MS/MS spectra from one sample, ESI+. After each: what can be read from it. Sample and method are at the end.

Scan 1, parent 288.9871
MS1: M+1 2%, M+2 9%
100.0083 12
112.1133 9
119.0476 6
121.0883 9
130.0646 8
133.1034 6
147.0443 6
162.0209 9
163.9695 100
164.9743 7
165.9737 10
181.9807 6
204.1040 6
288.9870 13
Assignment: No annotation. Elutes at 7.8 min. CE 15.

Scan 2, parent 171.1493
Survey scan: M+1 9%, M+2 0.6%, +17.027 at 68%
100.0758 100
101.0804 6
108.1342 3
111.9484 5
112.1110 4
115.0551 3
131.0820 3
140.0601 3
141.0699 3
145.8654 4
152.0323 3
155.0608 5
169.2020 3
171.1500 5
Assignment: The ion is C9H19N2O+. This ion alone may not settle the call. Estimated probability 0.96. Elutes at 8.3 min. CE 15.
Annotated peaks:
171.1500 C9H19N2O+ (precursor)
100.0758 C5H10NO+ (C4H9N lost)

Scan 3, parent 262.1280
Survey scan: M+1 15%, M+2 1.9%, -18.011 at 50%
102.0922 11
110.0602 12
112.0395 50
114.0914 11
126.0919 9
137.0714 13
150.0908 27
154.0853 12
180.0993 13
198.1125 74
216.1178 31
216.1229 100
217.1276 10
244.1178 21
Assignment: Tentative composition C11H20NO6+. Estimated probability 0.74. Elutes at 8.8 min. CE 15.
Annotated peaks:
244.1178 C11H18NO5+ (H2O lost)
216.1229 C10H18NO4+ (CH2O2 lost)
198.1125 C10H16NO3+ (CH2O2 + H2O lost)
150.0908 C9H12NO+ (C2H8O5 lost)
126.0919 C7H12NO+ (C4H8O5 lost)
114.0914 C6H12NO+ (C5H8O5 lost)
112.0395 C5H6NO2+ (C6H14O4 lost)
110.0602 C6H8NO+ (C5H12O5 lost)
102.0922 C5H12NO+ (C6H8O5 lost)
Structure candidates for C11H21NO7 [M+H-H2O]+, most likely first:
CC(C)C(NC(C=O)C(O)C(O)C(O)CO)C(=O)O (30%)
CC(C)C(NCC(=O)C(O)C(O)C(O)CO)C(=O)O (4%)
something else (66%)

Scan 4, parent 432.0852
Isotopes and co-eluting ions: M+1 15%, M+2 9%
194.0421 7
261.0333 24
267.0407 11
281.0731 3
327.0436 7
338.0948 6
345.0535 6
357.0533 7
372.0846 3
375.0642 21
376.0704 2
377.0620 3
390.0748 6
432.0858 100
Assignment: Likely formula C14H23N3O7S2 ([M+Na]+, ion C14H23N3NaO7S2+). Estimated probability 0.92. Elutes at 8.8 min. CE 15.
Annotated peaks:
432.0858 C14H23N3NaO7S2+ (precursor)
390.0748 C12H21N3NaO6S2+ (C2H2O lost)
377.0620 C14H19NO7S2+•
375.0642 C12H20N2NaO6S2+ (C2H3NO lost)
372.0846 C12H19N3NaO7S+ (C2H4S lost)
357.0533 C12H18N2NaO5S2+ (C2H5NO2 lost)
338.0948 C12H17N3NaO7+ (C2H6S2 lost)
327.0436 C11H16N2NaO4S2+ (C3H7NO3 lost)
281.0731 C10H14N2NaO6+ (C4H9NOS2 lost)
267.0407 C9H12N2NaO4S+ (C5H11NO3S lost)
Structure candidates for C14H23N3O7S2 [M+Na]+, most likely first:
CCSSCC(NC(=O)CCC(NC(C)=O)C(=O)O)C(=O)NCC(=O)O (in silico) (20%)
something else (80%)

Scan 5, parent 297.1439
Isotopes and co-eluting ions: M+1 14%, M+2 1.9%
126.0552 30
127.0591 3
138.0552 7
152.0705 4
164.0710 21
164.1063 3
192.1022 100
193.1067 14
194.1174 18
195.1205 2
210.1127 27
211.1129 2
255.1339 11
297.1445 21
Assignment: Tentative composition C14H21N2O5+. Likely class: Carboxylic acids and derivatives. Estimated probability 0.68. Elutes at 9.0 min. CE 15.
Annotated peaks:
297.1445 C14H21N2O5+ (precursor)
255.1339 C12H19N2O4+ (C2H2O lost)
210.1127 C11H16NO3+ (C3H5NO2 lost)
194.1174 C11H16NO2+ (C3H5NO3 lost)
192.1022 C11H14NO2+ (C3H7NO3 lost)
164.0710 C9H10NO2+ (C5H11NO3 lost)
152.0705 C8H10NO2+ (C6H11NO3 lost)
138.0552 C7H8NO2+ (C7H13NO3 lost)
126.0552 C6H8NO2+ (C8H13NO3 lost)
Structure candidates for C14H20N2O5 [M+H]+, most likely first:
CC(=O)NC(CCCCn1cc(O)c(=O)cc1C)C(=O)O (in silico) (9%)
CC(=O)NC(CCCCn1ccc(=O)c(O)c1C)C(=O)O (in silico) (4%)
something else (87%)

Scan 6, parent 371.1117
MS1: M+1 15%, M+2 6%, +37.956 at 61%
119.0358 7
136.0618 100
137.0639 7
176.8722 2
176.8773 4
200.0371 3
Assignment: Likely formula C13H18N6O5S ([M+H]+, ion C13H19N6O5S+). Likely class: 5'-deoxyribonucleosides. Estimated probability 1.00. Elutes at 10.0 min. CE 15.
Annotated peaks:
136.0618 C5H6N5+
119.0358 C5H3N4+
Structure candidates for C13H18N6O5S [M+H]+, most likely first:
s-adenosyl-l-cysteine, Nc1ncnc2c1ncn2C1OC(CSCC(N)C(=O)O)C(O)C1O (55%)
something else (45%)

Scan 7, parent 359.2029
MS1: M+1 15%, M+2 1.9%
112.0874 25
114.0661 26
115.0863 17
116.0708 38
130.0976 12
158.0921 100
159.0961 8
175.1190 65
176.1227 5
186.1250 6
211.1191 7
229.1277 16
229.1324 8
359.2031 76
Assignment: Likely formula C14H26N6O5 ([M+H]+, ion C14H27N6O5+). Estimated probability 0.91. Elutes at 10.3 min. CE 15.
Annotated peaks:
359.2031 C14H27N6O5+ (precursor)
211.1191 C9H15N4O2+ (C5H12N2O3 lost)
175.1190 C6H15N4O2+ (C8H12N2O3 lost)
158.0921 C6H12N3O2+
130.0976 C5H12N3O+
116.0708 C5H10NO2+
115.0863 C5H11N2O+
114.0661 C4H8N3O+
112.0874 C5H10N3+

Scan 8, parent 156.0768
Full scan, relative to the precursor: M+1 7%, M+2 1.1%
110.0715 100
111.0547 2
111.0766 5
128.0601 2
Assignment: Best structure, with high confidence: histidine, NC(Cc1c[nH]cn1)C(=O)O (C6H9N3O2, [M+H]+). Likely class: Carboxylic acids and derivatives. Estimated probability 0.91. Elutes at 10.3 min. CE 15.
Annotated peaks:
110.0715 C5H8N3+ histidine immonium
Structure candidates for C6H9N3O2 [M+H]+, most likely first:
histidine, NC(Cc1c[nH]cn1)C(=O)O (91%)
something else (9%)

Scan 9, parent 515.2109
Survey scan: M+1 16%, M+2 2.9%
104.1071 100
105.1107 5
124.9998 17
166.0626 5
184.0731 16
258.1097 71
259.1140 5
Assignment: The ion is C16H41N2O12P2+. Likely class: Glycerophospholipids. Estimated probability 0.95. Elutes at 10.8 min. CE 15.
Annotated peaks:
258.1097 C8H21NO6P+
184.0731 C5H15NO4P+
166.0626 C5H13NO3P+
124.9998 C2H6O4P+
104.1071 C5H14NO+

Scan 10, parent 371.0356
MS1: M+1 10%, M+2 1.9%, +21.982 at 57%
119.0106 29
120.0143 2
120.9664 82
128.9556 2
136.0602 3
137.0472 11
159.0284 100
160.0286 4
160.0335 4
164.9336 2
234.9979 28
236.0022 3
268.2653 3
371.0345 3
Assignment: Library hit: Inosine-5'-monophosphate; C10H13N4O8P; [M+Na]+; O=P(O)(O)OCC1OC(n2cnc3c(O)ncnc32)C(O)C1O. (Nucleosides, nucleotides, and analogues > Purine nucleotides). Elutes at 11.6 min. CE 15.
Annotated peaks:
371.0345 C10H13N4NaO8P+ (precursor)
119.0106 C5H4NaO2+

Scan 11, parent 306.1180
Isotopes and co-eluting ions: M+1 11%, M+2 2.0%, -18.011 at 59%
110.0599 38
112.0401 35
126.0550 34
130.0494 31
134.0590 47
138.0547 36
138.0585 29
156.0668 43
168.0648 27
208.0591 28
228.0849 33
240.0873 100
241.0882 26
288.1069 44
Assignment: The ion is C12H20NO8+. Estimated probability 0.92. Elutes at 11.9 min. CE 15.
Annotated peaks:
288.1069 C12H18NO7+ (H2O lost)
240.0873 C11H14NO5+ (CH6O3 lost)
168.0648 C8H10NO3+ (C4H10O5 lost)
138.0547 C7H8NO2+ (C5H12O6 lost)
130.0494 C5H8NO3+ (C7H12O5 lost)
126.0550 C6H8NO2+ (C6H12O6 lost)
112.0401 C5H6NO2+ (C7H14O6 lost)
110.0599 C6H8NO+ (C6H12O7 lost)
Structure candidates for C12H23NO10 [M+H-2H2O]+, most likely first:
O=C(CNC1C(O)OC(CO)C(O)C1O)C(O)C(O)C(O)CO (11%)
something else (89%)

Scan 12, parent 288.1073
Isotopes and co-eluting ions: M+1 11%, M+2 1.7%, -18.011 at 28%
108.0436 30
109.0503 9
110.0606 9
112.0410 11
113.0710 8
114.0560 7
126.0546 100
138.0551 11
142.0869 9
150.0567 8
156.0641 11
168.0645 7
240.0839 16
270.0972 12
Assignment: The ion is C12H18NO7+. Estimated probability 0.99. Elutes at 11.9 min. CE 15.
Annotated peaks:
270.0972 C12H16NO6+ (H2O lost)
142.0869 C7H12NO2+ (C5H6O5 lost)
138.0551 C7H8NO2+ (C5H10O5 lost)
126.0546 C6H8NO2+ (C6H10O5 lost)
110.0606 C6H8NO+ (C6H10O6 lost)
109.0503 C3H9O4+ (C9H9NO3 lost)
108.0436 C6H6NO+ (C6H12O6 lost)

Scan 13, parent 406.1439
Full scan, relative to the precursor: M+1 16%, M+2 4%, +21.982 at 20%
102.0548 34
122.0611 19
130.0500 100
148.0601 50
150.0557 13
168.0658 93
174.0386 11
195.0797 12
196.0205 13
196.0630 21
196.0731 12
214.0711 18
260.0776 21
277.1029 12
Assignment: Likely formula C15H23N3O10 ([M+H]+, ion C15H24N3O10+). Likely class: Carboxylic acids and derivatives. Estimated probability 0.98. Elutes at 12.1 min. CE 15.
Annotated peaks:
277.1029 C10H17N2O7+ (C5H7NO3 lost)
260.0776 C10H14NO7+ (C5H10N2O3 lost)
214.0711 C9H12NO5+ (C6H12N2O5 lost)
196.0731 C10H12O4+•
196.0630 C12H8N2O+•
196.0205 C3H6N3O7+
195.0797 C14H11O+
168.0658 C8H10NO3+
150.0557 C8H8NO2+
148.0601 C5H10NO4+
130.0500 C5H8NO3+
122.0611 C7H8NO+
102.0548 C4H8NO2+
Structure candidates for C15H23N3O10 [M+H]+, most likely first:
H-gamma-Glu-gamma-Glu-Glu-OH, NC(CCC(=O)NC(CCC(=O)NC(CCC(=O)O)C(=O)O)C(=O)O)C(=O)O (44%)
H-Glu-Glu-Glu-OH, NC(CCC(=O)O)C(=O)NC(CCC(=O)O)C(=O)NC(CCC(=O)O)C(=O)O (3%)
something else (53%)

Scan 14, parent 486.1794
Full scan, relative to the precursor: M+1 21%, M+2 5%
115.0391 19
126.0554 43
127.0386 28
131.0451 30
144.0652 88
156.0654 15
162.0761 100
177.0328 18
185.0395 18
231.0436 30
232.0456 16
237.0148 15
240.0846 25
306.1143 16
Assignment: The ion is C18H32NO14+. Estimated probability 0.98. Elutes at 12.6 min. CE 15.
Annotated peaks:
232.0456 C8H10NO7+
162.0761 C6H12NO4+
156.0654 C7H10NO3+
144.0652 C6H10NO3+
127.0386 C6H7O3+
126.0554 C6H8NO2+
115.0391 C5H7O3+

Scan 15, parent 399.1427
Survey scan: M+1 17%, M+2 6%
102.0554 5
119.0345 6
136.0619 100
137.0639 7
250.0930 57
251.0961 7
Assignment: The ion is C15H23N6O5S+. Likely class: 5'-deoxyribonucleosides. Estimated probability 1.00. Elutes at 13.1 min. CE 15.
Annotated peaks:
250.0930 C10H12N5O3+ (C5H11NO2S lost)
136.0619 C5H6N5+
102.0554 C4H8NO2+

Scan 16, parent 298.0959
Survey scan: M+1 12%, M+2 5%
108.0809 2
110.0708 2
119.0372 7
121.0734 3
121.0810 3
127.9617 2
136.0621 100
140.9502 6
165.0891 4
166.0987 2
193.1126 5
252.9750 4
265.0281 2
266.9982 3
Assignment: Likely formula C11H15N5O3S ([M+H]+, ion C11H16N5O3S+). Estimated probability 0.93. Elutes at 13.1 min. CE 15.
Annotated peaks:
136.0621 C5H6N5+ (C6H10O3S lost)
Structure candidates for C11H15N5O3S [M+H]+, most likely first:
5'-methylthioadenosine, CSCC1OC(n2cnc3c(N)ncnc32)C(O)C1O (30%)
something else (70%)

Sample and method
Instrument: Waters SYNAPT G2-S
